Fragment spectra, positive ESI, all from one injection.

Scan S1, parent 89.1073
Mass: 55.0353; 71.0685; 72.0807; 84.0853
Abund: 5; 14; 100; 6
label: -; -; C4H10N+ (NH3 lost); -
Interpretation: Ion C4H13N2+, likely [M+H]+ of C4H12N2; structure open. Class: Organonitrogen compounds. Estimated probability 0.98. RT 1.1 min.
Candidates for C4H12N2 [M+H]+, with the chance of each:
- Putrescine, NCCCCN, p=28%
- 1,1-Dimethylethylenediamine, CN(C)CCN, p=6%
- other, p=66%

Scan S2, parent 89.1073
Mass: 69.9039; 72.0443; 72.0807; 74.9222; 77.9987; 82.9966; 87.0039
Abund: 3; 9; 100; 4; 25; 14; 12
label: -; -; C4H10N+ (NH3 lost); -; -; -; -
Interpretation: Ion C4H13N2+, likely [M+H]+ of C4H12N2; structure open. Class: Organonitrogen compounds. Estimated probability 0.94. RT 3.4 min.
Candidates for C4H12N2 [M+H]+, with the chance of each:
- Putrescine, NCCCCN, p=29%
- other, p=71%

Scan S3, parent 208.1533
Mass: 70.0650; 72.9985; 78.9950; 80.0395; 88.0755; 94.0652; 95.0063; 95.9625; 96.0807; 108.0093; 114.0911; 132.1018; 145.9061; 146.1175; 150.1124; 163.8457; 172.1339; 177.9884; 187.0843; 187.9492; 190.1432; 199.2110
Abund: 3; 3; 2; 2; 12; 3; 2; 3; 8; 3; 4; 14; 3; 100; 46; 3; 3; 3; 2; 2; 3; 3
label: -; -; -; -; C4H10NO+; -; -; -; C6H10N+; -; -; C6H14NO2+ (C3H8O2 lost); -; C7H16NO2+ (C2H6O2 lost); C6H16NO3+ (C3H6O lost); -; -; -; -; -; -; -
Interpretation: Ion C9H22NO4+, likely [M+H]+ of C9H21NO4; structure open. Estimated probability 0.91. RT 6.8 min.

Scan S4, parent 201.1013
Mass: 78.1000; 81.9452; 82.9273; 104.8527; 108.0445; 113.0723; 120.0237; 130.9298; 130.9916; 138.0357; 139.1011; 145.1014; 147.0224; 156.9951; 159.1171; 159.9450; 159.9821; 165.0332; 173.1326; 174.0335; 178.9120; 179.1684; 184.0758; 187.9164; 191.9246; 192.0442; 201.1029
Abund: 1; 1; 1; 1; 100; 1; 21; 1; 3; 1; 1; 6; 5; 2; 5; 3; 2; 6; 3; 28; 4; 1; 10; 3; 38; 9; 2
label: -; -; -; -; C6H6NO+ (C6H7N lost); -; -; -; -; -; -; C11H13+ (CN2O lost); -; -; -; -; -; -; -; -; -; -; C12H10NO+ (NH3 lost); -; -; -; C12H13N2O+ precursor
Interpretation: Ion C12H13N2O+, likely [M+H]+ of C12H12N2O; structure open. Class: Benzene and substituted derivatives. Estimated probability 0.90. RT 12.6 min.
Candidates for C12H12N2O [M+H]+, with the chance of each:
- 4,4`-Oxydianiline, Nc1ccc(Oc2ccc(N)cc2)cc1, p=21%
- 2-(2-aminophenoxy)aniline, Nc1ccccc1Oc1ccccc1N, p=13%
- other, p=66%

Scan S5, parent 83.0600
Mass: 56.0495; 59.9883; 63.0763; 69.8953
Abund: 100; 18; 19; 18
label: C3H6N+ (HCN lost); -; -; -
Interpretation: Ion C4H7N2+, likely [M+H]+ of C4H6N2; structure open. Estimated probability 0.98. RT 16.1 min.
Candidates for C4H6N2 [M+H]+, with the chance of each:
- Fomepizole, Cc1cn[nH]c1, p=30%
- 1-Methylimidazole, Cn1ccnc1, p=6%
- 4-methylimidazole, Cc1cnc[nH]1, p=3%
- other, p=61%

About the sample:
Source given for the study: environmental samples
Instrument: LTQ Orbitrap Velos Pro
Study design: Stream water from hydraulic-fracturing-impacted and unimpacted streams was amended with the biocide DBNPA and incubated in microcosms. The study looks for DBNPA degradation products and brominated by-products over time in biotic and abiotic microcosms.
This injection: setting: East Elk stream; material: stream water; microcosm type: biotic; treatment: DBNPA biocide; health: hydraulic fracturing unimpacted; time: day 28
Study: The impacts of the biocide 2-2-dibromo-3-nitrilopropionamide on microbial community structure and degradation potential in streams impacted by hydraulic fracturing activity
